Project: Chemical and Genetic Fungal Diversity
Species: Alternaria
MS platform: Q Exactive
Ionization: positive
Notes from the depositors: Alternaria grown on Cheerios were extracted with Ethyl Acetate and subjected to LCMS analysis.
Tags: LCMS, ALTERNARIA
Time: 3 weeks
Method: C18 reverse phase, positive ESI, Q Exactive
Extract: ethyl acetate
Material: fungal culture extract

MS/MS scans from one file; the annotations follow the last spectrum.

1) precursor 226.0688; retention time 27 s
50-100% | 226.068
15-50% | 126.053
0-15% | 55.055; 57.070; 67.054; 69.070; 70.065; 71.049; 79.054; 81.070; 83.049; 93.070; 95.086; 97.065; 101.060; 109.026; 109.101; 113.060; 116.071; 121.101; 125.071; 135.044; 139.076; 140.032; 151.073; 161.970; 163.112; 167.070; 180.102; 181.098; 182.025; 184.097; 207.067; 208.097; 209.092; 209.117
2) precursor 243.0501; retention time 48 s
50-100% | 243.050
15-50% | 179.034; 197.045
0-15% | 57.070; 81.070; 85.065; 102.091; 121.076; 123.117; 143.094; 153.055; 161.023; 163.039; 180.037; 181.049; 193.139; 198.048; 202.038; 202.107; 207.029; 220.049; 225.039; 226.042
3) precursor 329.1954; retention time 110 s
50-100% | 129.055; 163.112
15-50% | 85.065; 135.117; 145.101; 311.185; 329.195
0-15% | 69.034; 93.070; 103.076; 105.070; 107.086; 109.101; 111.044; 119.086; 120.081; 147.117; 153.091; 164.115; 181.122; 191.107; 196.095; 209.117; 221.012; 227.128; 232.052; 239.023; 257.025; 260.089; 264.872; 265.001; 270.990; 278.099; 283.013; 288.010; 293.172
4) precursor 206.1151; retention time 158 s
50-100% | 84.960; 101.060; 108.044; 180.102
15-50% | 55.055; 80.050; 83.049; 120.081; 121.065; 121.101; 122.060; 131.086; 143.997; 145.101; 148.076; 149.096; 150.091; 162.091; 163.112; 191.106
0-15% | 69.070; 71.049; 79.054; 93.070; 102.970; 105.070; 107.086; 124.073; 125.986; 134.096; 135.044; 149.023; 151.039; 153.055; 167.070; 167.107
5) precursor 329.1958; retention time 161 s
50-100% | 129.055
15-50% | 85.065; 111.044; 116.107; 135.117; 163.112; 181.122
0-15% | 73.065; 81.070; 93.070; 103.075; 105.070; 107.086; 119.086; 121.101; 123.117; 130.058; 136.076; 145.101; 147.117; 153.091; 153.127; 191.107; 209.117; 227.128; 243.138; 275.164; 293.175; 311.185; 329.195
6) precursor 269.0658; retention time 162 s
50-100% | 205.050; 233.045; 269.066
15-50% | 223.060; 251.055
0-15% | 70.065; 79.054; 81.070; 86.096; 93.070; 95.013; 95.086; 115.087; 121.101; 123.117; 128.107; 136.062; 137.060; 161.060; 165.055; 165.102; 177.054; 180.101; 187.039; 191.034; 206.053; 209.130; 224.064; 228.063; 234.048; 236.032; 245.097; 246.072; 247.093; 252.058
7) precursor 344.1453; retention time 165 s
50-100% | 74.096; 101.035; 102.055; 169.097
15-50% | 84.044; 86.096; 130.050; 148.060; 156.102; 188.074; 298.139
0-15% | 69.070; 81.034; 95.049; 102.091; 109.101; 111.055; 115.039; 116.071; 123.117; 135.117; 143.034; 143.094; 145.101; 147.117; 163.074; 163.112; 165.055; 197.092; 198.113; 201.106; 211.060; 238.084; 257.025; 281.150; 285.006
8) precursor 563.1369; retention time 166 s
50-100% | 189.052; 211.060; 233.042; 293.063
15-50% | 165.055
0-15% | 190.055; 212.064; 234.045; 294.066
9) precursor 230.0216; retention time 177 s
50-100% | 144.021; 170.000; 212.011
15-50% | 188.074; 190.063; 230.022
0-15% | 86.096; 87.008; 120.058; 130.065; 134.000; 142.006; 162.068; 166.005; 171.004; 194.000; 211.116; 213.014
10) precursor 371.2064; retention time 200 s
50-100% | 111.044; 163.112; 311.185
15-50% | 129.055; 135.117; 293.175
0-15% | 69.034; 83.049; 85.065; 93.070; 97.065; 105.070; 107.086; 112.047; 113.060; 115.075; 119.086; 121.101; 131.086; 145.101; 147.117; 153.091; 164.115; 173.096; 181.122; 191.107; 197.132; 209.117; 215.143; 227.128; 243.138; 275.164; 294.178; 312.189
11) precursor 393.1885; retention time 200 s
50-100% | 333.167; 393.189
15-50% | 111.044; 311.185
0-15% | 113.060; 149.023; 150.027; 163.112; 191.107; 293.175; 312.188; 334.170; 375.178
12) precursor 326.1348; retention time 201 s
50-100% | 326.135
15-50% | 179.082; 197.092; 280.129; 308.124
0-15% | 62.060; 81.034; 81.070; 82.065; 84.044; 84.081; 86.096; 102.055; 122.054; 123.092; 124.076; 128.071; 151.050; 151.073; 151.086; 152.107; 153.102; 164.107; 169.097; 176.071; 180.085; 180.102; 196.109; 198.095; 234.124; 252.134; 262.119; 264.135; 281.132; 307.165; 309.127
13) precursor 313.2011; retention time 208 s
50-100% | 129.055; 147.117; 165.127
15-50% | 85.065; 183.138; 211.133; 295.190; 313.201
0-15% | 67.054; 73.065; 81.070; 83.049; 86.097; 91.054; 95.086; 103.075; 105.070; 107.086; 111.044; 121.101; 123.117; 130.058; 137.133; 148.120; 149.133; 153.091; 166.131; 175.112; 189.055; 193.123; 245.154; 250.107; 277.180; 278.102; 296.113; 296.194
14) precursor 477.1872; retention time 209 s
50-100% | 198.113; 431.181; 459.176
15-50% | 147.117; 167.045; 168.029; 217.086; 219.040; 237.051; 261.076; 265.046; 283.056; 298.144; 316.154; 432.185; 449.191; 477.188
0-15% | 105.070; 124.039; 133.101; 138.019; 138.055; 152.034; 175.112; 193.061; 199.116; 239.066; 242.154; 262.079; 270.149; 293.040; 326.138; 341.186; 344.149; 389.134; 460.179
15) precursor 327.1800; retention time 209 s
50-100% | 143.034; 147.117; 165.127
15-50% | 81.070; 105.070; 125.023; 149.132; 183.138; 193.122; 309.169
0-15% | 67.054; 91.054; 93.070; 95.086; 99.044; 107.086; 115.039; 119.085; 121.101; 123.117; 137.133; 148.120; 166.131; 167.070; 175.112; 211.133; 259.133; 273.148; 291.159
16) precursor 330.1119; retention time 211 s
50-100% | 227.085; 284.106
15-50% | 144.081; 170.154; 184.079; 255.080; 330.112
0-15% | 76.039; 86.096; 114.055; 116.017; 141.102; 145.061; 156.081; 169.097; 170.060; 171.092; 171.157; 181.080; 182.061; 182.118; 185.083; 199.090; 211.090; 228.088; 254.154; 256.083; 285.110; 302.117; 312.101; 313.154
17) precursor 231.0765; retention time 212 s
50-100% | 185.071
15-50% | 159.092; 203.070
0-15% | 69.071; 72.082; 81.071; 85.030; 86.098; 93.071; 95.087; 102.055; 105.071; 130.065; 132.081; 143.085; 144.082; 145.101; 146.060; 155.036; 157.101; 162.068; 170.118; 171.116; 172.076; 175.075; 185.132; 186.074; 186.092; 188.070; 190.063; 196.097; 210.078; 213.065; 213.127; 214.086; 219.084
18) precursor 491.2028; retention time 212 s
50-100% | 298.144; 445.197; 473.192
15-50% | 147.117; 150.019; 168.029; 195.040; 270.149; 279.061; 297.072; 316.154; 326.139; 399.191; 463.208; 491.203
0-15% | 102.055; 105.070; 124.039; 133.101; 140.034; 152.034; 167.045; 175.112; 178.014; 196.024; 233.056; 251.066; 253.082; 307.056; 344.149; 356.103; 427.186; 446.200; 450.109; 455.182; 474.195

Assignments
1 (226.0688): Ion formula C8H13NNaO5+; adduct and structure open. This ion alone may not settle the call.
Peak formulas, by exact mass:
m/z 226.068 precursor
m/z 151.073 C7H12NaO2+ (CHNO3 lost)
m/z 140.032 C4H7NNaO3+ (C4H6O2 lost)
m/z 139.076 C8H11O2+ (H2NNaO3 lost)
m/z 135.044 C8H7O2+ (H6NNaO3 lost)
m/z 126.053 C4H9NNaO2+ (C4H4O3 lost)
m/z 116.071 C5H10NO2+ (C3H3NaO3 lost)
m/z 113.060 C6H9O2+ (C2H4NNaO3 lost)
m/z 109.026 C4H6NaO2+ (C4H7NO3 lost)
m/z 101.060 C5H9O2+ (C3H4NNaO3 lost)
m/z 97.065 C6H9O+ (C2H4NNaO4 lost)
m/z 95.086 C7H11+ (CH2NNaO5 lost)
m/z 93.070 C7H9+ (CH4NNaO5 lost)
m/z 83.049 C5H7O+ (C3H6NNaO4 lost)
m/z 81.070 C6H9+ (C2H4NNaO5 lost)
m/z 79.054 C6H7+ (C2H6NNaO5 lost)
m/z 71.049 C4H7O+ (C4H6NNaO4 lost)
m/z 70.065 C4H8N+ (C4H5NaO5 lost)
m/z 69.070 C5H9+ (C3H4NNaO5 lost)
m/z 67.054 C5H7+ (C3H6NNaO5 lost)
m/z 57.070 C4H9+ (C4H4NNaO5 lost)
m/z 55.055 C4H7+ (C4H6NNaO5 lost)
2 (243.0501): Ion C10H11O7+, likely [M+H]+ of C10H10O7; structure open.
Peak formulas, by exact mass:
m/z 243.050 precursor
m/z 225.039 C10H9O6+ (H2O lost)
m/z 207.029 C10H7O5+ (2 H2O lost)
m/z 197.045 C9H9O5+ (CH2O2 lost)
m/z 179.034 C9H7O4+ (CH2O2 + H2O lost)
m/z 163.039 C9H7O3+ (CH4O4 lost)
3 (329.1954): Ion formula C17H29O6+; adduct and structure open.
Peak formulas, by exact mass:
m/z 329.195 precursor
m/z 311.185 C17H27O5+ (H2O lost)
m/z 227.128 C12H19O4+ (C5H10O2 lost)
m/z 209.117 C12H17O3+ (C5H12O3 lost)
m/z 181.122 C11H17O2+ (C6H12O4 lost)
m/z 163.112 C11H15O+ (C6H14O5 lost)
m/z 153.091 C9H13O2+ (C8H16O4 lost)
m/z 147.117 C11H15+ (C6H14O6 lost)
m/z 145.101 C11H13+ (C6H16O6 lost)
m/z 135.117 C10H15+ (C7H14O6 lost)
m/z 129.055 C6H9O3+
m/z 119.086 C9H11+
m/z 111.044 C6H7O2+
m/z 109.101 C8H13+
m/z 107.086 C8H11+
m/z 105.070 C8H9+
m/z 93.070 C7H9+
m/z 85.065 C5H9O+
4 (206.1151): Ion formula C10H17NNaO2+; adduct and structure open. This ion alone may not settle the call.
Peak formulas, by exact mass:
m/z 167.107 C10H15O2+ (H2NNa lost)
m/z 150.091 C9H12NO+ (CH5NaO lost)
m/z 149.096 C10H13O+ (H4NNaO lost)
m/z 134.096 C9H12N+ (CH5NaO2 lost)
m/z 131.086 C10H11+ (H6NNaO2 lost)
m/z 124.073 C5H11NNaO+ (C5H6O lost)
m/z 122.060 C7H8NO+ (C3H9NaO lost)
m/z 121.101 C9H13+ (CH4NNaO2 lost)
m/z 121.065 C8H9O+ (C2H8NNaO lost)
m/z 120.081 C8H10N+ (C2H7NaO2 lost)
m/z 108.044 C6H6NO+ (C4H11NaO lost)
m/z 107.086 C8H11+ (C2H6NNaO2 lost)
m/z 105.070 C8H9+ (C2H8NNaO2 lost)
m/z 101.060 C5H9O2+ (C5H8NNa lost)
m/z 93.070 C7H9+ (C3H8NNaO2 lost)
m/z 83.049 C5H7O+ (C5H10NNaO lost)
m/z 80.050 C5H6N+ (C5H11NaO2 lost)
m/z 79.054 C6H7+ (C4H10NNaO2 lost)
m/z 71.049 C4H7O+ (C6H10NNaO lost)
m/z 69.070 C5H9+ (C5H8NNaO2 lost)
m/z 55.055 C4H7+ (C6H10NNaO2 lost)
5 (329.1958): Ion formula C17H29O6+; adduct and structure open.
Peak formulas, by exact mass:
m/z 329.195 precursor
m/z 311.185 C17H27O5+ (H2O lost)
m/z 293.175 C17H25O4+ (2 H2O lost)
m/z 275.164 C17H23O3+ (3 H2O lost)
m/z 227.128 C12H19O4+ (C5H10O2 lost)
m/z 209.117 C12H17O3+ (C5H12O3 lost)
m/z 181.122 C11H17O2+ (C6H12O4 lost)
m/z 163.112 C11H15O+ (C6H14O5 lost)
m/z 153.127 C10H17O+ (C7H12O5 lost)
m/z 147.117 C11H15+ (C6H14O6 lost)
m/z 145.101 C11H13+ (C6H16O6 lost)
m/z 135.117 C10H15+ (C7H14O6 lost)
m/z 129.055 C6H9O3+
m/z 123.117 C9H15+
m/z 121.101 C9H13+
m/z 111.044 C6H7O2+
m/z 105.070 C8H9+
m/z 85.065 C5H9O+
6 (269.0658): Ion C12H13O7+, likely [M+H]+ of C12H12O7; structure open.
Peak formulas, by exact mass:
m/z 269.066 precursor
m/z 251.055 C12H11O6+ (H2O lost)
m/z 233.045 C12H9O5+ (2 H2O lost)
m/z 223.060 C11H11O5+ (CH2O2 lost)
m/z 205.050 C11H9O4+ (CH2O2 + H2O lost)
m/z 187.039 C11H7O3+ (CH6O4 lost)
m/z 177.054 C10H9O3+ (C2H4O4 lost)
m/z 95.013 C5H3O2+ (C7H10O5 lost)
7 (344.1453): Ion C14H22N3O7+, likely [M+H]+ of C14H21N3O7; structure open. Class: Carboxylic acids and derivatives. Estimated probability 0.93.
Peak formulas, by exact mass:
m/z 211.060 C10H11O5+ (C4H11N3O2 lost)
m/z 198.113 C10H16NO3+ (C4H6N2O4 lost)
m/z 197.092 C9H13N2O3+ (C5H9NO4 lost)
m/z 169.097 C8H13N2O2+ (C6H9NO5 lost)
m/z 165.055 C9H9O3+ (C5H13N3O4 lost)
m/z 163.112 C11H15O+ (C3H7N3O6 lost)
m/z 156.102 C8H14NO2+ (C6H8N2O5 lost)
m/z 148.060 C5H10NO4+ (C9H12N2O3 lost)
m/z 147.117 C11H15+ (C3H7N3O7 lost)
m/z 145.101 C11H13+ (C3H9N3O7 lost)
m/z 143.034 C6H7O4+
m/z 135.117 C10H15+
m/z 130.050 C5H8NO3+
m/z 123.117 C9H15+
m/z 116.071 C5H10NO2+
m/z 115.039 C5H7O3+
m/z 111.055 C5H7N2O+
m/z 109.101 C8H13+
m/z 102.091 C5H12NO+
m/z 102.055 C4H8NO2+
m/z 101.035 C3H5N2O2+
m/z 95.049 C6H7O+
m/z 86.096 C5H12N+
m/z 84.044 C4H6NO+
m/z 81.034 C5H5O+
m/z 74.096 C4H12N+
m/z 69.070 C5H9+
8 (563.1369): Ion formula C24H28NaO14+; adduct and structure open.
Peak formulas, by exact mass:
m/z 293.063 C12H14NaO7+
m/z 233.042 C10H10NaO5+
m/z 211.060 C10H11O5+
m/z 189.052 C9H10NaO3+
m/z 165.055 C9H9O3+
9 (230.0216): Ion C9H9ClNO4+, likely [M+H]+ of C9H8ClNO4; structure open. Estimated probability 0.98.
Peak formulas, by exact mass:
m/z 230.022 precursor
m/z 212.011 C9H7ClNO3+ (H2O lost)
m/z 194.000 C9H5ClNO2+ (2 H2O lost)
m/z 170.000 C7H5ClNO2+ (C2H4O2 lost)
m/z 166.005 C8H5ClNO+ (CH2O2 + H2O lost)
m/z 144.021 C6H7ClNO+ (C3H2O3 lost)
m/z 142.006 C6H5ClNO+ (C3H4O3 lost)
m/z 87.008 C3H3O3+ (C6H6ClNO lost)
Ranked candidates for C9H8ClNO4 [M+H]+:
3-(5-chloro-2-hydroxyanilino)-3-oxopropanoic acid, O=C(O)CC(=O)Nc1cc(Cl)ccc1O 0.16
none of these 0.84
10 (371.2064): Ion formula C19H31O7+; adduct and structure open.
Peak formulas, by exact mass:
m/z 311.185 C17H27O5+ (C2H4O2 lost)
m/z 293.175 C17H25O4+ (C2H6O3 lost)
m/z 227.128 C12H19O4+ (C7H12O3 lost)
m/z 191.107 C12H15O2+ (C7H16O5 lost)
m/z 181.122 C11H17O2+ (C8H14O5 lost)
m/z 163.112 C11H15O+
m/z 153.091 C9H13O2+
m/z 147.117 C11H15+
m/z 145.101 C11H13+
m/z 135.117 C10H15+
m/z 129.055 C6H9O3+
m/z 113.060 C6H9O2+
m/z 111.044 C6H7O2+
m/z 107.086 C8H11+
m/z 93.070 C7H9+
m/z 85.065 C5H9O+
m/z 83.049 C5H7O+
11 (393.1885): Ion C19H30NaO7+, likely [M+Na]+ of C19H30O7; structure open. Estimated probability 0.98.
Peak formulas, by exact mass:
m/z 393.189 precursor
m/z 333.167 C17H26NaO5+ (C2H4O2 lost)
m/z 311.185 C17H27O5+ (C2H3NaO2 lost)
m/z 293.175 C17H25O4+ (C2H5NaO3 lost)
m/z 163.112 C11H15O+
m/z 149.023 C8H5O3+
m/z 111.044 C6H7O2+
12 (326.1348): Ion C14H20N3O6+, likely [M+H]+ of C14H19N3O6; structure open. Class: Carboxylic acids and derivatives.
Peak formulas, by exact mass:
m/z 326.135 precursor
m/z 308.124 C14H18N3O5+ (H2O lost)
m/z 280.129 C13H18N3O4+ (CH2O2 lost)
m/z 262.119 C13H16N3O3+ (CH2O2 + H2O lost)
m/z 252.134 C12H18N3O3+ (C2H2O3 lost)
m/z 234.124 C12H16N3O2+ (C2H4O4 lost)
m/z 197.092 C9H13N2O3+ (C5H7NO3 lost)
m/z 196.109 C9H14N3O2+ (C5H6O4 lost)
m/z 179.082 C9H11N2O2+ (C5H9NO4 lost)
m/z 169.097 C8H13N2O2+ (C6H7NO4 lost)
m/z 153.102 C8H13N2O+ (C6H7NO5 lost)
m/z 152.107 C9H14NO+ (C5H6N2O5 lost)
m/z 151.086 C8H11N2O+ (C6H9NO5 lost)
m/z 151.050 C7H7N2O2+ (C7H13NO4 lost)
m/z 123.092 C7H11N2+
m/z 86.096 C5H12N+
m/z 82.065 C5H8N+
m/z 81.034 C5H5O+
m/z 62.060 C2H8NO+
13 (313.2011): Ion formula probably C17H29O5+.
Peak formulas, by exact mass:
m/z 313.201 precursor
m/z 295.190 C17H27O4+ (H2O lost)
m/z 211.133 C12H19O3+ (C5H10O2 lost)
m/z 193.123 C12H17O2+ (C5H12O3 lost)
m/z 183.138 C11H19O2+ (C6H10O3 lost)
m/z 165.127 C11H17O+ (C6H12O4 lost)
m/z 153.091 C9H13O2+ (C8H16O3 lost)
m/z 149.133 C11H17+ (C6H12O5 lost)
m/z 147.117 C11H15+ (C6H14O5 lost)
m/z 137.133 C10H17+ (C7H12O5 lost)
m/z 129.055 C6H9O3+ (C11H20O2 lost)
m/z 121.101 C9H13+ (C8H16O5 lost)
m/z 111.044 C6H7O2+
m/z 105.070 C8H9+
m/z 95.086 C7H11+
m/z 85.065 C5H9O+
m/z 81.070 C6H9+
14 (477.1872): Ion C23H29N2O9+, likely [M+H]+ of C23H28N2O9; structure open. Estimated probability 0.93.
Peak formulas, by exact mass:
m/z 477.188 precursor
m/z 459.176 C23H27N2O8+ (H2O lost)
m/z 449.191 C22H29N2O8+ (CO lost)
m/z 431.181 C22H27N2O7+ (CH2O2 lost)
m/z 389.134 C19H21N2O7+ (C4H8O2 lost)
m/z 344.149 C19H22NO5+ (C4H7NO4 lost)
m/z 341.186 C20H25N2O3+ (C3H4O6 lost)
m/z 326.138 C19H20NO4+ (C4H9NO5 lost)
m/z 316.154 C18H22NO4+ (C5H7NO5 lost)
m/z 298.144 C18H20NO3+ (C5H9NO6 lost)
m/z 293.040 C12H9N2O7+ (C11H20O2 lost)
m/z 283.056 C11H11N2O7+ (C12H18O2 lost)
m/z 270.149 C17H20NO2+
m/z 265.046 C11H9N2O6+
m/z 261.076 C14H13O5+
m/z 242.154 C16H20NO+
m/z 239.066 C10H11N2O5+
m/z 237.051 C10H9N2O5+
m/z 219.040 C10H7N2O4+
m/z 217.086 C13H13O3+
m/z 198.113 C10H16NO3+
m/z 193.061 C9H9N2O3+
m/z 175.112 C12H15O+
m/z 168.029 C7H6NO4+
m/z 167.045 C7H7N2O3+
m/z 152.034 C7H6NO3+
m/z 147.117 C11H15+
m/z 138.055 C7H8NO2+
m/z 138.019 C6H4NO3+
m/z 133.101 C10H13+
m/z 124.039 C6H6NO2+
m/z 105.070 C8H9+
15 (327.1800): Ion formula C17H27O6+; adduct and structure open. Estimated probability 1.00.
Peak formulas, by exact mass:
m/z 309.169 C17H25O5+ (H2O lost)
m/z 291.159 C17H23O4+ (2 H2O lost)
m/z 211.133 C12H19O3+ (C5H8O3 lost)
m/z 193.122 C12H17O2+ (C5H10O4 lost)
m/z 183.138 C11H19O2+ (C6H8O4 lost)
m/z 175.112 C12H15O+ (C5H12O5 lost)
m/z 165.127 C11H17O+ (C6H10O5 lost)
m/z 149.132 C11H17+ (C6H10O6 lost)
m/z 147.117 C11H15+ (C6H12O6 lost)
m/z 143.034 C6H7O4+ (C11H20O2 lost)
m/z 137.133 C10H17+ (C7H10O6 lost)
m/z 125.023 C6H5O3+
m/z 123.117 C9H15+
m/z 121.101 C9H13+
m/z 115.039 C5H7O3+
m/z 107.086 C8H11+
m/z 105.070 C8H9+
m/z 95.086 C7H11+
m/z 91.054 C7H7+
m/z 81.070 C6H9+
m/z 67.054 C5H7+
16 (330.1119): Ion formula probably C13H20N3O5S+. Estimated probability 0.51.
Peak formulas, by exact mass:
m/z 330.112 precursor
m/z 312.101 C13H18N3O4S+ (H2O lost)
m/z 284.106 C12H18N3O3S+ (CH2O2 lost)
m/z 255.080 C11H15N2O3S+ (C2H5NO2 lost)
m/z 227.085 C10H15N2O2S+ (C3H5NO3 lost)
m/z 211.090 C10H15N2OS+ (C3H5NO4 lost)
m/z 199.090 C9H15N2OS+ (C4H5NO4 lost)
m/z 184.079 C9H14NOS+ (C4H6N2O4 lost)
m/z 171.092 C11H11N2+ (C2H9NO5S lost)
m/z 170.154 C10H20NO+ (C3N2O4S lost)
m/z 144.081 C10H10N+ (C3H10N2O5S lost)
m/z 116.017 C4H6NOS+
m/z 86.096 C5H12N+
17 (231.0765): Ion formula C12H11N2O3+; adduct and structure open. Estimated probability 0.96.
Peak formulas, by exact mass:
m/z 188.070 C11H10NO2+ (HNCO lost)
m/z 185.071 C11H9N2O+ (CH2O2 lost)
m/z 175.075 C11H11O2+ (CN2O lost)
m/z 159.092 C10H11N2+ (C2O3 lost)
m/z 130.065 C9H8N+ (C3H3NO3 lost)
18 (491.2028): Ion C24H31N2O9+, likely [M+H]+ of C24H30N2O9; structure open. Estimated probability 0.83.
Peak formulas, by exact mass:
m/z 491.203 precursor
m/z 473.192 C24H29N2O8+ (H2O lost)
m/z 463.208 C23H31N2O8+ (CO lost)
m/z 455.182 C24H27N2O7+ (2 H2O lost)
m/z 445.197 C23H29N2O7+ (CH2O2 lost)
m/z 427.186 C23H27N2O6+ (CH2O2 + H2O lost)
m/z 399.191 C22H27N2O5+ (C2H4O4 lost)
m/z 344.149 C19H22NO5+ (C5H9NO4 lost)
m/z 326.139 C19H20NO4+ (C5H11NO5 lost)
m/z 316.154 C18H22NO4+ (C6H9NO5 lost)
m/z 307.056 C13H11N2O7+ (C11H20O2 lost)
m/z 298.144 C18H20NO3+ (C6H11NO6 lost)
m/z 297.072 C12H13N2O7+ (C12H18O2 lost)
m/z 279.061 C12H11N2O6+
m/z 270.149 C17H20NO2+
m/z 253.082 C11H13N2O5+
m/z 251.066 C11H11N2O5+
m/z 233.056 C11H9N2O4+
m/z 196.024 C8H6NO5+
m/z 195.040 C8H7N2O4+
m/z 175.112 C12H15O+
m/z 168.029 C7H6NO4+
m/z 167.045 C7H7N2O3+
m/z 152.034 C7H6NO3+
m/z 150.019 C7H4NO3+
m/z 147.117 C11H15+
m/z 140.034 C6H6NO3+
m/z 133.101 C10H13+
m/z 124.039 C6H6NO2+
m/z 105.070 C8H9+
m/z 102.055 C4H8NO2+
